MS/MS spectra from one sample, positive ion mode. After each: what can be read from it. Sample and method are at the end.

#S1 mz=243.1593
209.1534:21
191.1432:24
179.1070:17 <C11H15O2+>
173.1325:29
151.1121:17 <C10H15O+>
139.1118:29 <C9H15O+>
135.0805:20
133.1014:73 <C10H13+>
125.0962:16 <C8H13O+>
123.0806:15 <C8H11O+>
109.0650:27 <C7H9O+>
107.0856:31 <C8H11+>
99.0441:100 <C5H7O2+>
97.0650:16 <C6H9O+>
93.0699:21 <C7H9+>
85.0649:15 <C5H9O+>
71.0496:40 <C4H7O+>
59.0496:13 <C3H7O+>
Which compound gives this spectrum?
Likely formula C13H22O4 ([M+H]+, ion C13H23O4+). RT 3.4 min.

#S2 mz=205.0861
205.0860:13 <C12H13O3+ (precursor)>
190.0626:25
173.0600:68 <C11H9O2+>
163.1122:4
161.0597:6 <C10H9O2+>
155.0605:10
145.0650:100 <C10H9O+>
117.0700:42 <C9H9+>
115.0543:12 <C9H7+>
103.0542:3 <C8H7+>
Which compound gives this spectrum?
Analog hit: Sinapyl alcohol | COc1cc(C=CCO)cc(OC)c1O | [M+H-H2O]+ | delta +12.0000 | +C. Ion formula C12H13O3+. The formula is firmer than the structure. RT 3.4 min.

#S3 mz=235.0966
235.0964:4 <C13H15O4+ (precursor)>
217.0860:42 <C13H13O3+>
205.0858:22 <C12H13O3+>
203.0702:11 <C12H11O3+>
202.0624:3
190.0626:34 <C11H10O3+•>
175.0751:4
173.0599:100 <C11H9O2+>
161.0601:5 <C10H9O2+>
156.0571:7
155.0608:4
147.0806:5 <C10H11O+>
145.0649:81 <C10H9O+>
119.0854:3
117.0699:30 <C9H9+>
115.0543:6 <C9H7+>
107.0857:4 <C8H11+>
105.0698:3
What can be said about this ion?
Likely formula C13H14O4 ([M+H]+, ion C13H15O4+). RT 3.4 min.

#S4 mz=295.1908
277.1802:10 <C17H25O3+>
237.0911:12
209.1174:100 <C12H17O3+>
197.1177:6 <C11H17O3+>
191.1069:17 <C12H15O2+>
181.1226:9 <C11H17O2+>
179.1063:6 <C11H15O2+>
163.1121:14 <C11H15O+>
155.1065:10 <C9H15O2+>
127.1119:24 <C8H15O+>
125.0598:29 <C7H9O2+>
123.0807:7 <C8H11O+>
121.1012:11 <C9H13+>
107.0858:8 <C8H11+>
95.0857:15 <C7H11+>
93.0699:6 <C7H9+>
81.0702:6 <C6H9+>
71.0495:9 <C4H7O+>
Best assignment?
Ion formula C17H27O4+; adduct and structure open. RT 3.5 min.

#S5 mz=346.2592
311.2220:98 <C18H31O4+>
293.2111:44 <C18H29O3+>
275.2011:39 <C18H27O2+>
211.1694:100 <C13H23O2+>
193.1589:71
189.1274:24 <C13H17O+>
175.1483:40 <C13H19+>
169.1225:18 <C10H17O2+>
165.1282:19 <C11H17O+>
155.1068:34 <C9H15O2+>
151.1121:20 <C10H15O+>
127.1118:55 <C8H15O+>
125.0963:29 <C8H13O+>
123.0805:22 <C8H11O+>
109.1013:26 <C8H13+>
107.0856:43 <C8H11+>
105.0701:24 <C8H9+>
71.0495:19 <C4H7O+>
What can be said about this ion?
Likely formula C18H32O5 ([M+NH4]+, ion C18H36NO5+). RT 3.5 min.

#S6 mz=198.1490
198.1491:100 <C11H20NO2+ (precursor)>
152.0424:2
149.0060:2
140.0474:4
138.0636:2
100.0757:3 <C5H10NO+>
98.0602:13 <C5H8NO+>
95.0856:7 <C7H11+>
95.0490:2
86.0603:60 <C4H8NO+>
77.9867:2
69.0340:2
67.0548:2
66.0396:1
62.9124:1
Identity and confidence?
Ion formula C11H20NO2+; adduct and structure open. Likely class: Pyrrolidines. RT 3.5 min.

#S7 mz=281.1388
263.1645:28
245.1537:43
227.1427:16
221.1540:17
195.1022:32 <C11H15O3+>
177.0912:58 <C11H13O2+>
175.1122:13 <C12H15O+>
159.0806:30 <C11H11O+>
155.1066:51 <C9H15O2+>
151.1122:16 <C10H15O+>
135.0808:23 <C9H11O+>
133.1013:25 <C10H13+>
131.0856:15 <C10H11+>
127.1120:100 <C8H15O+>
123.0808:13 <C8H11O+>
109.0652:14 <C7H9O+>
81.0701:17 <C6H9+>
71.0496:37 <C4H7O+>
Annotation?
Likely formula C15H20O5 ([M+H]+, ion C15H21O5+). RT 3.5 min.

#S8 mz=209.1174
163.1119:84 <C11H15O+>
149.0599:21 <C9H9O2+>
145.1013:72 <C11H13+>
135.1169:100 <C10H15+>
121.1013:28 <C9H13+>
121.0649:30 <C8H9O+>
119.0857:22 <C9H11+>
117.0700:22 <C9H9+>
107.0856:68 <C8H11+>
107.0493:20 <C7H7O+>
95.0856:83 <C7H11+>
95.0492:17 <C6H7O+>
93.0700:81 <C7H9+>
83.0858:20
81.0701:39 <C6H9+>
79.0545:46 <C6H7+>
67.0546:23 <C5H7+>
55.0548:18 <C4H7+>
Which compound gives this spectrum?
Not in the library, but it fragments like Dihydroactinidiolide (CC1(C)CCCC2(C)OC(=O)C=C12) offset by +27.9949 = +CO. Likely C12H16O3, observed as [M+H]+. The scaffold is a hypothesis. Possibly an in-source product of S4. RT 3.5 min.

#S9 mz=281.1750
281.1747:16 <C16H25O4+ (precursor)>
263.1647:22 <C16H23O3+>
245.1539:40 <C16H21O2+>
195.1019:19 <C11H15O3+>
183.1016:11 <C10H15O3+>
177.0909:51 <C11H13O2+>
175.1123:10 <C12H15O+>
165.0916:10 <C10H13O2+>
159.0809:21
157.1023:11
155.1070:52 <C9H15O2+>
149.0962:11 <C10H13O+>
133.1012:11 <C10H13+>
127.1119:100 <C8H15O+>
123.0807:12 <C8H11O+>
107.0495:11 <C7H7O+>
81.0702:12 <C6H9+>
71.0495:33 <C4H7O+>
Best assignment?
Ion formula C16H25O4+; adduct and structure open. RT 3.5 min.

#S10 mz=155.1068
155.1068:9 <C9H15O2+ (precursor)>
137.0963:11 <C9H13O+>
127.1119:11 <C8H15O+>
119.0856:14 <C9H11+>
109.1013:42 <C8H13+>
99.0806:17 <C6H11O+>
99.0443:8 <C5H7O2+>
95.0856:100 <C7H11+>
95.0493:13 <C6H7O+>
93.0700:19 <C7H9+>
91.0543:10 <C7H7+>
85.0286:32 <C4H5O2+>
81.0701:10 <C6H9+>
71.0859:37 <C5H11+>
71.0495:22 <C4H7O+>
69.0339:8 <C4H5O+>
67.0546:40 <C5H7+>
55.0548:21 <C4H7+>
What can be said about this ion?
Ion formula C9H15O2+; adduct and structure open. RT 3.5 min.

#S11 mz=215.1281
197.1175:7 <C11H17O3+>
187.0961:2
169.0859:4 <C9H13O3+>
151.1108:4
151.0755:100 <C9H11O2+>
141.0909:6 <C8H13O2+>
133.1014:6 <C10H13+>
133.0648:8 <C9H9O+>
123.0805:97 <C8H11O+>
109.1012:4 <C8H13+>
107.0857:3
105.0700:24 <C8H9+>
95.0856:21 <C7H11+>
81.0701:11 <C6H9+>
79.0544:7 <C6H7+>
67.0546:2
Best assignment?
Ion formula C11H19O4+; adduct and structure open. Likely class: Fatty Acyls. RT 3.6 min.

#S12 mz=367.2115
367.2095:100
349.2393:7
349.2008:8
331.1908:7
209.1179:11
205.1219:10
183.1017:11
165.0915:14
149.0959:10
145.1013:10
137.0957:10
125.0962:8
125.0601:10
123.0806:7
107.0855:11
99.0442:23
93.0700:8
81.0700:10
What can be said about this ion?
No annotation. RT 3.6 min.

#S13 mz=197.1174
165.0550:11
151.1116:9 <C10H15O+>
151.0756:62 <C9H11O2+>
151.0395:9
137.0960:9 <C9H13O+>
137.0597:23 <C8H9O2+>
133.1014:28 <C10H13+>
123.0805:100 <C8H11O+>
109.1014:35 <C8H13+>
109.0650:17 <C7H9O+>
107.0855:19 <C8H11+>
105.0700:50 <C8H9+>
95.0856:24 <C7H11+>
93.0698:9 <C7H9+>
91.0544:16 <C7H7+>
81.0700:19 <C6H9+>
79.0548:9 <C6H7+>
67.0547:18 <C5H7+>
What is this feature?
Ion formula C11H17O3+; adduct and structure open. RT 3.6 min.

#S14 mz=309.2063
291.1960:38 <C18H27O3+>
273.1847:19 <C18H25O2+>
223.1338:21 <C13H19O3+>
205.1229:23 <C13H17O2+>
193.1224:15 <C12H17O2+>
163.1128:32 <C11H15O+>
153.0910:24 <C9H13O2+>
149.0964:32 <C10H13O+>
135.0805:15 <C9H11O+>
125.0962:23 <C8H13O+>
123.0805:23 <C8H11O+>
121.1011:20 <C9H13+>
109.1012:17 <C8H13+>
109.0650:35 <C7H9O+>
107.0857:16 <C8H11+>
99.0441:30 <C5H7O2+>
85.0650:22 <C5H9O+>
83.0494:100 <C5H7O+>
Best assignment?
Ion formula C18H29O4+; adduct and structure open. RT 3.6 min.

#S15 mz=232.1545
215.1279:15 <C11H19O4+>
197.1171:29 <C11H17O3+>
187.0971:6 <C9H15O4+>
169.0861:8 <C9H13O3+>
151.0755:100 <C9H11O2+>
141.0910:6 <C8H13O2+>
133.0648:6 <C9H9O+>
123.0805:42 <C8H11O+>
105.0701:7 <C8H9+>
95.0856:8 <C7H11+>
81.0702:4
78.0608:4
78.0567:2
What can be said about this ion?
Ion formula C11H22NO4+; adduct and structure open. RT 3.6 min.

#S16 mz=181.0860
181.0862:46 <C10H13O3+ (precursor)>
163.0756:59 <C10H11O2+>
153.0911:12 <C9H13O2+>
149.0602:22 <C9H9O2+>
139.0756:6 <C8H11O2+>
135.0806:100 <C9H11O+>
123.0805:27 <C8H11O+>
121.1012:17
121.0650:45 <C8H9O+>
107.0856:24 <C8H11+>
107.0492:7 <C7H7O+>
103.0542:6 <C8H7+>
99.0442:39 <C5H7O2+>
95.0493:12 <C6H7O+>
93.0700:27 <C7H9+>
91.0545:11 <C7H7+>
79.0545:10 <C6H7+>
71.0496:7 <C4H7O+>
Annotation?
Ion formula C10H13O3+; adduct and structure open. RT 3.6 min.

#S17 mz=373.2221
373.2234:20 <C19H33O7+ (precursor)>
245.1391:27 <C12H21O5+>
189.1126:25 <C9H17O4+>
175.0965:23 <C8H15O4+>
171.1020:8 <C9H15O3+>
157.0863:11 <C8H13O3+>
129.0910:16 <C7H13O2+>
125.0963:45 <C8H13O+>
111.0806:34 <C7H11O+>
107.0857:16 <C8H11+>
97.1014:52 <C7H13+>
93.0701:14 <C7H9+>
83.0858:100 <C6H11+>
81.0701:9 <C6H9+>
79.0545:13 <C6H7+>
69.0702:18 <C5H9+>
67.0546:12 <C5H7+>
55.0548:43 <C4H7+>
What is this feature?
Best ion formula, uncertain: C19H33O7+. RT 3.6 min.

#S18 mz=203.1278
203.1278:39 <C10H19O4+ (precursor)>
185.1171:4
175.0963:4 <C8H15O4+>
157.1223:14 <C9H17O2+>
157.0862:43 <C8H13O3+>
139.0755:46 <C8H11O2+>
129.0911:12 <C7H13O2+>
121.0650:5 <C8H9O+>
111.0806:69 <C7H11O+>
97.0647:3
95.0857:6 <C7H11+>
93.0700:8 <C7H9+>
83.0857:100 <C6H11+>
79.0545:4
69.0703:12 <C5H9+>
67.0546:3
55.0548:20 <C4H7+>
Identity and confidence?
Ion formula C10H19O4+; adduct and structure open. Likely class: Fatty Acyls. RT 3.6 min.

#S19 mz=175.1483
175.1483:100 <C13H19+ (precursor)>
157.1008:6
147.1168:13 <C11H15+>
133.1013:69 <C10H13+>
119.0856:55 <C9H11+>
115.9667:4
107.0854:9 <C8H11+>
105.0699:30 <C8H9+>
95.0855:11 <C7H11+>
91.0543:9 <C7H7+>
81.0700:18 <C6H9+>
78.0632:6
78.0590:9
What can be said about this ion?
Ion formula C13H19+; adduct and structure open. RT 3.7 min.

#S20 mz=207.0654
207.0654:100 <C11H11O4+ (precursor)>
192.0418:13 <C10H8O4+•>
179.0704:37 <C10H11O3+>
177.0548:3 <C10H9O3+>
174.0310:5
164.0469:28 <C9H8O3+•>
151.0756:18 <C9H11O2+>
149.0962:5
149.0600:5 <C9H9O2+>
149.0233:5 <C8H5O3+>
147.0442:30 <C9H7O2+>
136.0521:10 <C8H8O2+•>
133.0650:3 <C9H9O+>
123.0804:3
123.0440:4 <C7H7O2+>
121.0648:6 <C8H9O+>
119.0493:24 <C8H7O+>
91.0543:12 <C7H7+>
Identity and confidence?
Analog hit: 3,4-Dimethoxycinnamic acid | COc1ccc(C=CC(=O)O)cc1OC | [M+H-H2O]+ | delta +15.9949 | +O. Ion formula C11H11O4+. The link is tentative. RT 3.7 min.

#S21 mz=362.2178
327.1804:8 <C17H27O6+>
309.1695:6 <C17H25O5+>
307.0947:3
249.1843:3
203.1281:3
167.0704:13 <C9H11O3+>
163.1122:4
157.0862:100 <C8H13O3+>
139.1121:5 <C9H15O+>
139.0759:15 <C8H11O2+>
125.0602:5 <C7H9O2+>
117.9161:3
111.0805:30 <C7H11O+>
109.1353:3
108.0939:3
97.0649:7 <C6H9O+>
85.0288:8 <C4H5O2+>
81.0704:3
Which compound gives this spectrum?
Likely formula C17H28O7 ([M+NH4]+, ion C17H32NO7+). RT 3.7 min.
Ranked candidates for C17H28O7 [M+NH4]+: Monic acid A, CC(=CC(=O)O)CC1OCC(CC2OC2C(C)C(C)O)C(O)C1O (0.28); something else (0.72)

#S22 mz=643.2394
619.6743:6
417.1530:9
267.0997:6
263.0898:8
235.0977:10 <C13H15O4+>
233.0808:8 <C13H13O4+>
225.0760:8 <C11H13O5+ (*C(CO)C(=O)c1cc(OC)c(O)c(OC)c1)>
207.0649:9 <C11H11O4+>
191.0703:100 <C11H11O3+>
181.0498:88 <C9H9O4+ (*C(=O)c1cc(OC)c(O)c(OC)c1)>
173.0596:9 <C11H9O2+>
167.0705:81 <C9H11O3+>
163.0753:9 <C10H11O2+>
151.0392:6 <C8H7O3+>
145.0656:9 <C10H9O+>
137.0594:10 <C8H9O2+>
131.0496:9 <C9H7O+>
107.0495:9 <C7H7O+>
Identity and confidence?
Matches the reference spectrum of HDPP-syringaresinol. Formula C33H38O13, ion [M+H]+, structure COc1cc(C(=O)C(CO)Oc2c(OC)cc(C3OCC4C(c5cc(OC)c(O)c(OC)c5)OCC34)cc2OC)cc(OC)c1O. RT 3.7 min.

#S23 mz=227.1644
209.1538:100 <C13H21O2+>
167.0708:24
151.1120:24 <C10H15O+>
149.1333:11 <C11H17+>
140.0475:12
135.0809:11
127.1118:17 <C8H15O+>
125.0963:29 <C8H13O+>
123.0807:35 <C8H11O+>
121.1011:17 <C9H13+>
109.1014:45 <C8H13+>
107.0856:28 <C8H11+>
99.0809:13 <C6H11O+>
95.0858:13 <C7H11+>
93.0703:14 <C7H9+>
85.0653:15 <C5H9O+>
71.0497:11 <C4H7O+>
57.0706:14 <C4H9+>
Which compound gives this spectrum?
Ion formula C13H23O3+; adduct and structure open. RT 3.7 min.

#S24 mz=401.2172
401.2174:32 <C20H33O8+ (precursor)>
227.1280:23 <C12H19O4+>
213.1124:18 <C11H17O4+>
189.1124:32 <C9H17O4+>
175.0968:44 <C8H15O4+>
171.1017:13 <C9H15O3+>
157.0862:23 <C8H13O3+>
139.0754:8 <C8H11O2+>
129.0911:9 <C7H13O2+>
125.0963:66 <C8H13O+>
111.0806:39 <C7H11O+>
107.0856:16 <C8H11+>
97.1013:57 <C7H13+>
93.0702:7 <C7H9+>
83.0858:100 <C6H11+>
69.0703:16 <C5H9+>
67.0547:8 <C5H7+>
55.0548:35 <C4H7+>
Annotation?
Best ion formula, uncertain: C20H33O8+. RT 3.8 min.

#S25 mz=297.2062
185.1176:4
139.0754:18 <C8H11O2+>
125.0962:100 <C8H13O+>
111.0805:9 <C7H11O+>
109.0648:4 <C7H9O+>
107.0856:3
99.0442:2
95.0856:2
69.0339:15 <C4H5O+>
Best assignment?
Best ion formula, uncertain: C17H29O4+. RT 3.8 min.

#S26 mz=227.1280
227.1277:58 <C12H19O4+ (precursor)>
209.1538:35
189.1122:16 <C9H17O4+>
167.1432:23
167.0706:23 <C9H11O3+>
151.1122:23 <C10H15O+>
149.1327:17 <C11H17+>
127.1119:26 <C8H15O+>
125.0960:33 <C8H13O+>
123.0805:43 <C8H11O+>
109.1012:100 <C8H13+>
107.0856:24 <C8H11+>
99.0442:23 <C5H7O2+>
97.1014:24 <C7H13+>
95.0857:17 <C7H11+>
93.0699:16 <C7H9+>
81.0702:16 <C6H9+>
71.0495:26 <C4H7O+>
Which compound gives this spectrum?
Ion formula C12H19O4+; adduct and structure open. Possibly formed in the source. RT 3.8 min.

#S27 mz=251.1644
251.1650:48 <C15H23O3+ (precursor)>
233.1542:24 <C15H21O2+>
181.0857:23 <C10H13O3+>
175.1123:14 <C12H15O+>
169.1225:100 <C10H17O2+>
151.1117:41 <C10H15O+>
133.1012:50 <C10H13+>
125.0961:24 <C8H13O+>
123.0806:31 <C8H11O+>
111.0805:53 <C7H11O+>
109.1012:14 <C8H13+>
109.0650:21 <C7H9O+>
107.0856:22 <C8H11+>
105.0699:15 <C8H9+>
99.0442:19 <C5H7O2+>
95.0858:16 <C7H11+>
93.0700:59 <C7H9+>
85.0650:26 <C5H9O+>
Identity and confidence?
Ion formula C15H23O3+; adduct and structure open. RT 3.8 min.

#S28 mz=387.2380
387.2380:30 <C20H35O7+ (precursor)>
245.1390:6 <C12H21O5+>
227.1281:11 <C12H19O4+>
189.1123:46 <C9H17O4+>
171.1019:17 <C9H15O3+>
153.0912:9 <C9H13O2+>
143.1068:12 <C8H15O2+>
135.0805:7 <C9H11O+>
125.0963:100 <C8H13O+>
107.0857:32 <C8H11+>
97.1013:100 <C7H13+>
83.0858:32 <C6H11+>
81.0702:14 <C6H9+>
79.0545:23 <C6H7+>
69.0703:9 <C5H9+>
69.0339:8 <C4H5O+>
67.0546:15 <C5H7+>
55.0548:39 <C4H7+>
Which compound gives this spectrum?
Ion formula C20H35O7+; adduct and structure open. RT 3.8 min.

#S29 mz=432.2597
397.2238:75 <C21H33O7+>
255.1597:12 <C14H23O4+>
227.1278:17 <C12H19O4+>
209.1174:100 <C12H17O3+>
191.1068:38 <C12H15O2+>
189.1126:20 <C9H17O4+>
167.1071:46 <C10H15O2+>
163.1124:21 <C11H15O+>
149.0963:24 <C10H13O+>
135.0809:12 <C9H11O+>
129.0549:18 <C6H9O3+>
127.0758:12 <C7H11O2+>
125.0963:26 <C8H13O+>
107.0854:13 <C8H11+>
101.0599:27 <C5H9O2+>
99.0441:16 <C5H7O2+>
97.1011:19 <C7H13+>
81.0701:78 <C6H9+>
What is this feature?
Likely formula C21H34O8 ([M+NH4]+, ion C21H38NO8+). RT 3.9 min.

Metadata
Organism: Homo sapiens
Mass spectrometer: Q Exactive
This injection: material: skin swab
Dataset: Pharm vs Control Skin study
